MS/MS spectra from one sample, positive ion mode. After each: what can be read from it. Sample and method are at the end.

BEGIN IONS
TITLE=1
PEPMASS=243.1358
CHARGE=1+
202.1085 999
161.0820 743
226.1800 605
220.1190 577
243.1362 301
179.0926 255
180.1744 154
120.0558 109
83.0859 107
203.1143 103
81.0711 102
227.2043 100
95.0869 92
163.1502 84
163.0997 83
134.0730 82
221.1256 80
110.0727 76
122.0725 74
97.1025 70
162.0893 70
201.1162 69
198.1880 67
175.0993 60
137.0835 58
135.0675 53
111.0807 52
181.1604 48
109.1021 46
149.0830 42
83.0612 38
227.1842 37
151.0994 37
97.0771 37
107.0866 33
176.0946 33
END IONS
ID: Composition C12H15N6+; not identified further. Another ion of the same compound would help confirm this. Confidence 0.94. It comes off at 433 s.
Peaks:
- 243.1362 = C12H15N6+ (precursor)
- 202.1085 = C10H12N5+ (C2H3N lost)
- 161.0820 = C8H9N4+ (C4H6N2 lost)
- 149.0830 = C7H9N4+ (C5H6N2 lost)
- 120.0558 = C6H6N3+
- 83.0859 = C6H11+

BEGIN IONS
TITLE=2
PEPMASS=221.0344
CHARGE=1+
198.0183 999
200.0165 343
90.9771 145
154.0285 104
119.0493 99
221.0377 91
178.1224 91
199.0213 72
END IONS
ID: No annotation. It comes off at 498 s.

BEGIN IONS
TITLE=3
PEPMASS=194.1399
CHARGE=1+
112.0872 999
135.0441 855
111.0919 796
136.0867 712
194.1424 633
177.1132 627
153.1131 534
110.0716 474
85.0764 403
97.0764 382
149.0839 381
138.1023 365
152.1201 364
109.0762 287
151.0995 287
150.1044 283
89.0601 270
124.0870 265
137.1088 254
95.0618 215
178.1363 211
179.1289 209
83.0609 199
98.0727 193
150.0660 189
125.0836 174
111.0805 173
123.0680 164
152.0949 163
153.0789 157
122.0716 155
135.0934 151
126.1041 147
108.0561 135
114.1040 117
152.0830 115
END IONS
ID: Composition C9H16N5+; not identified further. Confidence 0.99. It comes off at 448 s.
Peaks:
- 153.1131 = C7H13N4+ (C2H3N lost)
- 138.1023 = C7H12N3+ (C2H4N2 lost)
- 136.0867 = C7H10N3+ (C2H6N2 lost)
- 124.0870 = C6H10N3+ (C3H6N2 lost)
- 122.0716 = C6H8N3+ (C3H8N2 lost)
- 112.0872 = C5H10N3+ (C4H6N2 lost)
- 111.0919 = C6H11N2+ (C3H5N3 lost)
- 110.0716 = C5H8N3+ (C4H8N2 lost)
- 109.0762 = C6H9N2+ (C3H7N3 lost)
- 108.0561 = C5H6N3+ (C4H10N2 lost)
- 97.0764 = C5H9N2+ (C4H7N3 lost)
- 85.0764 = C4H9N2+
- 83.0609 = C4H7N2+

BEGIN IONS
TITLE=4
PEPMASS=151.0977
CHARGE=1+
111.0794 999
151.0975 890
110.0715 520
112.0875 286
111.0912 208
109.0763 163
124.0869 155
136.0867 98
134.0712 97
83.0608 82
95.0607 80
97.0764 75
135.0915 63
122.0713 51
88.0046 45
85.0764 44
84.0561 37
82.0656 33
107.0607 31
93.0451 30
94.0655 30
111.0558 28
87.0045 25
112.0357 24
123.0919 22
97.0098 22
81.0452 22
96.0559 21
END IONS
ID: Composition C7H11N4+; not identified further. Confidence 0.99. It comes off at 457 s.
Peaks:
- 151.0975 = C7H11N4+ (precursor)
- 134.0712 = C7H8N3+ (NH3 lost)
- 124.0869 = C6H10N3+ (HCN lost)
- 122.0713 = C6H8N3+ (CH3N lost)
- 112.0875 = C5H10N3+ (C2HN lost)
- 111.0912 = C6H11N2+ (CN2 lost)
- 110.0715 = C5H8N3+ (C2H3N lost)
- 109.0763 = C6H9N2+ (CH2N2 lost)
- 97.0764 = C5H9N2+ (C2H2N2 lost)
- 95.0607 = C5H7N2+ (C2H4N2 lost)
- 85.0764 = C4H9N2+ (C3H2N2 lost)
- 83.0608 = C4H7N2+ (C3H4N2 lost)

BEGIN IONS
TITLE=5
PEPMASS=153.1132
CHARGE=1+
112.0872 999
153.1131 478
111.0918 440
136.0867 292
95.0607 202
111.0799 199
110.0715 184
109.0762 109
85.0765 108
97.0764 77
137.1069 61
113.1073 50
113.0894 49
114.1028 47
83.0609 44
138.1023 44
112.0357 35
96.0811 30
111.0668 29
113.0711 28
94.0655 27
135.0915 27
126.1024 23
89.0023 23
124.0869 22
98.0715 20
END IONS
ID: Composition C7H13N4+; not identified further. Confidence 1.00. It comes off at 446 s.
Peaks:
- 153.1131 = C7H13N4+ (precursor)
- 136.0867 = C7H10N3+ (NH3 lost)
- 114.1028 = C5H12N3+ (C2HN lost)
- 113.1073 = C6H13N2+ (CN2 lost)
- 112.0872 = C5H10N3+ (C2H3N lost)
- 111.0918 = C6H11N2+ (CH2N2 lost)
- 110.0715 = C5H8N3+ (C2H5N lost)
- 109.0762 = C6H9N2+ (CH4N2 lost)
- 97.0764 = C5H9N2+ (C2H4N2 lost)
- 95.0607 = C5H7N2+ (C2H6N2 lost)
- 85.0765 = C4H9N2+ (C3H4N2 lost)
- 83.0609 = C4H7N2+ (C3H6N2 lost)

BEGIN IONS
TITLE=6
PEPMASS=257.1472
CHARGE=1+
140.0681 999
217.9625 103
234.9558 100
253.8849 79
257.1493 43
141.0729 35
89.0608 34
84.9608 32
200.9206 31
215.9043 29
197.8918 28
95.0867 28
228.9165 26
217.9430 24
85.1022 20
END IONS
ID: No confident match or formula. It comes off at 522 s.

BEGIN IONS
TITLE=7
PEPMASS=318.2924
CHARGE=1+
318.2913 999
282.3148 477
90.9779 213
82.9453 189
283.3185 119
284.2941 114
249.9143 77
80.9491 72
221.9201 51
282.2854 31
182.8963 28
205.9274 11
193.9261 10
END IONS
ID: No annotation. It comes off at 464 s.

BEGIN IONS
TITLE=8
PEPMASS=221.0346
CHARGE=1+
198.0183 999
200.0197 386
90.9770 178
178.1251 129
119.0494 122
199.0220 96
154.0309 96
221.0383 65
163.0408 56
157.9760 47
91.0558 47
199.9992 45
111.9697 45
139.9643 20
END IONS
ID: No confident match or formula. It comes off at 485 s.

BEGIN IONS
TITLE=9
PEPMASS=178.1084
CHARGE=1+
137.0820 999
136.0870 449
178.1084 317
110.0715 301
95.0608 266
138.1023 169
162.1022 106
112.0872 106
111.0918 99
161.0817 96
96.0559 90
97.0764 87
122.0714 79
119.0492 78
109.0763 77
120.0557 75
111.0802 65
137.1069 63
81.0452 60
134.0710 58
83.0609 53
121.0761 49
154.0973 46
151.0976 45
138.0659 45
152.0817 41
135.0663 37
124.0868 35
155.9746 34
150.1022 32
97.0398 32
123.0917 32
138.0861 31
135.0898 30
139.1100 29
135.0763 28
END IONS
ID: Composition C8H12N5+; not identified further. Confidence 1.00. It comes off at 457 s.
Peaks:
- 178.1084 = C8H12N5+ (precursor)
- 161.0817 = C8H9N4+ (NH3 lost)
- 151.0976 = C7H11N4+ (HCN lost)
- 138.1023 = C7H12N3+ (CN2 lost)
- 137.0820 = C6H9N4+ (C2H3N lost)
- 136.0870 = C7H10N3+ (CH2N2 lost)
- 134.0710 = C7H8N3+ (CH4N2 lost)
- 122.0714 = C6H8N3+ (C2H4N2 lost)
- 121.0761 = C7H9N2+ (CH3N3 lost)
- 120.0557 = C6H6N3+ (C2H6N2 lost)
- 112.0872 = C5H10N3+ (C3H2N2 lost)
- 111.0918 = C6H11N2+ (C2HN3 lost)
- 110.0715 = C5H8N3+ (C3H4N2 lost)
- 109.0763 = C6H9N2+ (C2H3N3 lost)
- 97.0764 = C5H9N2+ (C3H3N3 lost)
- 96.0559 = C4H6N3+ (C4H6N2 lost)
- 95.0608 = C5H7N2+ (C3H5N3 lost)
- 83.0609 = C4H7N2+ (C4H5N3 lost)
- 81.0452 = C4H5N2+ (C4H7N3 lost)

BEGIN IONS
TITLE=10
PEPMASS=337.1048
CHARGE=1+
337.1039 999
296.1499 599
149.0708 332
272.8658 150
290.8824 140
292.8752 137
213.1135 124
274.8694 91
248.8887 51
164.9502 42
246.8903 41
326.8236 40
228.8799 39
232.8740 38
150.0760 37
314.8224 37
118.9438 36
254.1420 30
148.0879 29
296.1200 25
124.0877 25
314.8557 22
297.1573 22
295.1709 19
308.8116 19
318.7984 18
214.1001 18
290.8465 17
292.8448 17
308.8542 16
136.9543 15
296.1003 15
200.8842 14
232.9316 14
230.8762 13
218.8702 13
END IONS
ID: No confident match or formula. It comes off at 471 s.

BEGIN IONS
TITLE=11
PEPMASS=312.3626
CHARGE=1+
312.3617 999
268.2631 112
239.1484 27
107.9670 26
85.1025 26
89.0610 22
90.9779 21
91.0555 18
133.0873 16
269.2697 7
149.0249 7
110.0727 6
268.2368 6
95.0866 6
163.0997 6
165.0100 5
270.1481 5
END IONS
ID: Unassigned. It comes off at 452 s.

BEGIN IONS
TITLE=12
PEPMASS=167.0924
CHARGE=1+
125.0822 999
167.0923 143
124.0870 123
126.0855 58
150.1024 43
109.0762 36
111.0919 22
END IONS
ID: Composition C7H11N4O+; not identified further. Confidence 0.98. It comes off at 439 s.
Peaks:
- 167.0923 = C7H11N4O+ (precursor)
- 125.0822 = C5H9N4+ (C2H2O lost)
- 124.0870 = C6H10N3+ (HNCO lost)

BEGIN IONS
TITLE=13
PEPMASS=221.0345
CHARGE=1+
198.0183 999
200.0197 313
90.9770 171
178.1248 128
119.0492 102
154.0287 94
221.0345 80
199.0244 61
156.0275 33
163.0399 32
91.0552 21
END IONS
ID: Unknown. It comes off at 509 s.

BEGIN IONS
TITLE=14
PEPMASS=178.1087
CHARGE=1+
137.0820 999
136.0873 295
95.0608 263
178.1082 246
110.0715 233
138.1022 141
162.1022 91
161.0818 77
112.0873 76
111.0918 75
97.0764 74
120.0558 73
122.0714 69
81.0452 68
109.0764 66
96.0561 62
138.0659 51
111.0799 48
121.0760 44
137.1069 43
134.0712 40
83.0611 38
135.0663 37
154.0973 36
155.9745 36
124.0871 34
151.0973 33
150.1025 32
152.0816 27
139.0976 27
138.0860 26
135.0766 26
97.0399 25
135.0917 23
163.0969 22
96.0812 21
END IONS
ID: Composition C8H12N5+; not identified further. Confidence 1.00. It comes off at 427 s.
Peaks:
- 178.1082 = C8H12N5+ (precursor)
- 161.0818 = C8H9N4+ (NH3 lost)
- 138.1022 = C7H12N3+ (CN2 lost)
- 137.0820 = C6H9N4+ (C2H3N lost)
- 136.0873 = C7H10N3+ (CH2N2 lost)
- 134.0712 = C7H8N3+ (CH4N2 lost)
- 122.0714 = C6H8N3+ (C2H4N2 lost)
- 121.0760 = C7H9N2+ (CH3N3 lost)
- 120.0558 = C6H6N3+ (C2H6N2 lost)
- 112.0873 = C5H10N3+ (C3H2N2 lost)
- 111.0918 = C6H11N2+ (C2HN3 lost)
- 110.0715 = C5H8N3+ (C3H4N2 lost)
- 109.0764 = C6H9N2+ (C2H3N3 lost)
- 97.0764 = C5H9N2+ (C3H3N3 lost)
- 96.0561 = C4H6N3+ (C4H6N2 lost)
- 95.0608 = C5H7N2+ (C3H5N3 lost)
- 81.0452 = C4H5N2+ (C4H7N3 lost)

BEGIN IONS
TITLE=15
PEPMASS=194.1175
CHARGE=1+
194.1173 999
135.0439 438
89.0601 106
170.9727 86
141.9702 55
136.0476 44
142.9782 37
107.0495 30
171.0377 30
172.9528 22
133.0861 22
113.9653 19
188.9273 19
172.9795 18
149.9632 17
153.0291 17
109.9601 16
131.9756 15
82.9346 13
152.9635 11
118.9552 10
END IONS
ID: Composition C11H16NO2+; not identified further. Confidence 0.90. It comes off at 540 s.
Peaks:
- 194.1173 = C11H16NO2+ (precursor)
- 135.0439 = C8H7O2+ (C3H9N lost)
- 107.0495 = C7H7O+ (C4H9NO lost)

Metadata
Source given for the study: environmental samples
Mass spectrometer: Q Exactive
Sample: extract: 50% ethanol swab; setting: roommates apartment; material: surface swab
Title: MS Human Habitat Group 4
MassIVE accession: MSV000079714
